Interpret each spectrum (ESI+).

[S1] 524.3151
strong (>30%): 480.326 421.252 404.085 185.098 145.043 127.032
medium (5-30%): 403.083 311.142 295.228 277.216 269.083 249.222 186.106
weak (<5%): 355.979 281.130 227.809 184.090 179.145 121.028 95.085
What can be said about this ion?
No annotation. Eluted at 11.4 min.

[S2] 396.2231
strong (>30%): 159.028 [C6H7O5+] 127.038 [C6H7O3+] 109.028 [C6H5O2+] 105.018 [C3H5O4+] 87.007 [C3H3O3+] 85.028 [C4H5O2+]
medium (5-30%): 231.049 189.038 [C7H9O6+] 147.029 [C5H7O5+] 145.049 [C6H9O4+] 129.018 [C5H5O4+] 99.044 [C5H7O2+] 97.028 [C5H5O2+] 81.033 [C5H5O+]
weak (<5%): 123.138
What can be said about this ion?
C17H34NO9+; most likely C17H30O9 as [M+NH4]+. No structure assigned. Eluted at 11.4 min.
Candidates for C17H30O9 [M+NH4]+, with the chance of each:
- 0.17 CCCCCCCCOC1OC(COC(=O)CC(=O)O)C(O)C(O)C1O (in silico)
- 0.83 other

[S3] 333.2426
strong (>30%): 201.163 [C15H21+] 109.064 [C7H9O+] 97.064 [C6H9O+]
medium (5-30%): 333.242 [C21H33O3+ precursor] 297.221 279.211 271.205 [C19H27O+ (loss of C2H6O2)] 253.195 [C19H25+ (loss of C2H8O3)] 239.179 229.159 223.148 213.163 [C16H21+] 211.148 197.132 189.164 [C14H21+] 187.148 [C14H19+] 185.132 [C14H17+] 183.117 [C14H15+] 177.127 [C12H17O+] 175.148 [C13H19+] 173.132 [C13H17+] 171.117 [C13H15+] 161.132 [C12H17+] 159.116 [C12H15+] 157.101 [C12H13+] 147.116 [C11H15+] 145.101 [C11H13+] 133.101 [C10H13+] 131.085 [C10H11+] 123.080 [C8H11O+] 121.101 [C9H13+] 119.085 [C9H11+] 107.085 [C8H11+] 105.069 [C8H9+] 95.085 [C7H11+] 93.069 [C7H9+]
What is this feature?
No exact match. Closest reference: testosterone acetate, CC(=O)OC1CCC2C3CCC4=CC(=O)CCC4(C)C3CCC12C ([M+H]+ 331.2268), shifted by +2.0157 (+H2). Formula C21H32O3, [M+H]+. Suggests two more hydrogens (a reduced form). The scaffold is a hypothesis. Eluted at 11.6 min.

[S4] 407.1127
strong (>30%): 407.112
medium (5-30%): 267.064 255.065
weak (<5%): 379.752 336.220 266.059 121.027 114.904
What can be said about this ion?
Unassigned. Eluted at 11.6 min.

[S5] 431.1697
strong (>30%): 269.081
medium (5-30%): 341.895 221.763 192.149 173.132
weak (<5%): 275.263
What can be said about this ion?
Unassigned. Eluted at 11.7 min.

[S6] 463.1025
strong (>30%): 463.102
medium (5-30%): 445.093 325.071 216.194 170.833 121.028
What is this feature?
Unassigned. Eluted at 11.8 min.

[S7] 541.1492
strong (>30%): 295.097 255.065 121.028
medium (5-30%): 523.139 [C22H17F2N10O4+ (loss of H2O)] 415.118 269.081
weak (<5%): 421.129 281.081
Identity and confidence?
Ion C22H19F2N10O5+; neutral C22H18F2N10O5, RDBE 18; structure open. Eluted at 11.9 min.

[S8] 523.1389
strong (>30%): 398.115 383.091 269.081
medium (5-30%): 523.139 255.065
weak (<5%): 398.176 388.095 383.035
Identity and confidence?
Unassigned. Eluted at 11.9 min.

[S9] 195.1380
strong (>30%): 133.101 [C10H13+ (loss of C2H6O2)] 107.085 [C8H11+ (loss of C4H8O2)] 105.069 [C8H9+ (loss of C4H10O2)] 95.085 [C7H11+] 93.069 [C7H9+] 91.054 [C7H7+] 81.069 [C6H9+]
medium (5-30%): 159.116 [C12H15+ (loss of 2 H2O)] 149.132 [C11H17+ (loss of CH2O2)] 135.116 [C10H15+ (loss of C2H4O2)] 135.080 [C9H11O+ (loss of C3H8O)] 131.085 [C10H11+ (loss of C2H8O2)] 121.101 [C9H13+ (loss of C3H6O2)] 117.069 [C9H9+ (loss of C3H10O2)] 109.064 [C7H9O+ (loss of C5H10O)] 97.064 [C6H9O+ (loss of C6H10O)] 95.049 [C6H7O+] 83.085 [C6H11+] 83.049 [C5H7O+] 81.033 [C5H5O+]
weak (<5%): 177.127 151.111 149.096 144.093 129.069 123.117 121.064 [C8H9O+ (loss of C4H10O)] 119.085 [C9H11+ (loss of C3H8O2)] 115.054 111.080 [C7H11O+ (loss of C5H8O)] 109.101 107.049 105.044 85.064
Best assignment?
Ion formula C12H19O2+; adduct and structure open. Eluted at 11.9 min.

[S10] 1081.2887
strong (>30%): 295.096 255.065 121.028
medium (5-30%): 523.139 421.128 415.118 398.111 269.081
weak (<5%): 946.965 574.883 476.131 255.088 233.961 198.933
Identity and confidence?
Unassigned. Eluted at 11.9 min.

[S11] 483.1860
strong (>30%): 217.122 [C14H17O2+] 147.116 [C11H15+]
medium (5-30%): 385.844 235.133 [C14H19O3+] 189.127 [C13H17O+] 159.028 [C6H7O5+] 131.085 [C10H11+]
weak (<5%): 259.062 152.809 127.039 [C6H7O3+] 109.028 [C6H5O2+] 85.028 [C4H5O2+]
What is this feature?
Ion formula C23H31O11+; adduct and structure open. Eluted at 12.0 min.

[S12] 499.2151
strong (>30%): 499.214 [C22H36NaO11+ precursor] 455.225 [C21H36NaO9+ (loss of CO2)]
medium (5-30%): 413.214 [C19H34NaO8+ (loss of C3H2O3)] 251.161 [C13H24NaO3+]
weak (<5%): 345.149 86.942
What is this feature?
C22H36NaO11+; most likely C22H36O11 as [M+Na]+. No structure assigned. Eluted at 12.0 min.

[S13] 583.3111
strong (>30%): 299.237 [C21H31O+] 281.226 [C21H29+]
medium (5-30%): 445.114 273.221 [C19H29O+] 255.210 [C19H27+] 231.050 [C9H11O7+] 229.158 [C16H21O+] 217.160 203.142 [C14H19O+] 175.149 127.039 [C6H7O3+] 109.028 [C6H5O2+] 105.018 [C3H5O4+] 85.028 [C4H5O2+]
weak (<5%): 510.243 479.313 300.916 253.195 189.164 145.049 [C6H9O4+] 121.101 [C9H13+]
What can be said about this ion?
C30H47O11+; most likely C30H46O11 as [M+H]+. No structure assigned. Likely class: Steroids and steroid derivatives. Eluted at 12.0 min.

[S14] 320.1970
strong (>30%): 320.197 [C17H26N3O3+ precursor] 246.123 [C13H16N3O2+ (loss of C4H10O)] 236.139 [C12H18N3O2+ (loss of C5H8O)]
medium (5-30%): 302.185 [C17H24N3O2+ (loss of H2O)] 275.175 237.123 [C12H17N2O3+ (loss of C5H9N)] 219.112 [C12H15N2O2+] 205.902 182.000 153.066 [C7H9N2O2+]
Annotation?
C17H26N3O3+; most likely C17H25N3O3 as [M+H]+. No structure assigned. Eluted at 12.2 min.

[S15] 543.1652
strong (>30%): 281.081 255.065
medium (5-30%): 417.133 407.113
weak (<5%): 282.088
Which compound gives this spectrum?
Not annotated. Eluted at 12.3 min.

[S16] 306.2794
strong (>30%): 306.279 [C20H36NO+ precursor]
medium (5-30%): 98.059 [C5H8NO+]
weak (<5%): 289.001 236.202 219.174 [C15H23O+ (loss of C5H13N)] 208.169 [C13H22NO+ (loss of C7H14)] 208.100 196.168 [C12H22NO+] 123.116 [C9H15+] 116.033 112.075 [C6H10NO+] 109.101 [C8H13+] 97.100 [C7H13+] 95.085 [C7H11+] 83.085 [C6H11+] 81.070 [C6H9+]
Best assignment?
C20H36NO+; most likely C20H35NO as [M+H]+. No structure assigned. Eluted at 12.3 min.

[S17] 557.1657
strong (>30%): 177.054 [C10H9O3+]
medium (5-30%): 169.049 [C8H9O4+] 145.028 [C9H5O2+] 141.054 [C7H9O3+] 121.028 [C7H5O2+]
weak (<5%): 389.124 227.234
What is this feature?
Ion formula C28H29O12+; adduct and structure open. Likely class: Cinnamic acids and derivatives. Eluted at 12.4 min.

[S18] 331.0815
strong (>30%): 271.060 [C15H11O5+ (loss of C2H4O2)]
medium (5-30%): 275.735 239.033 229.049 [C13H9O4+] 171.044 [C11H7O2+]
weak (<5%): 243.879 209.987 140.933
What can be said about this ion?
Ion formula C17H15O7+; adduct and structure open. Eluted at 12.6 min.

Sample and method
Sample origin: Sorghum bicolor
Instrument: Orbitrap Fusion
Method: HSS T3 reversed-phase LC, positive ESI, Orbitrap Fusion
Strain: accession PI56
Material: root
Title: Sorghum Root Metabolomics
MassIVE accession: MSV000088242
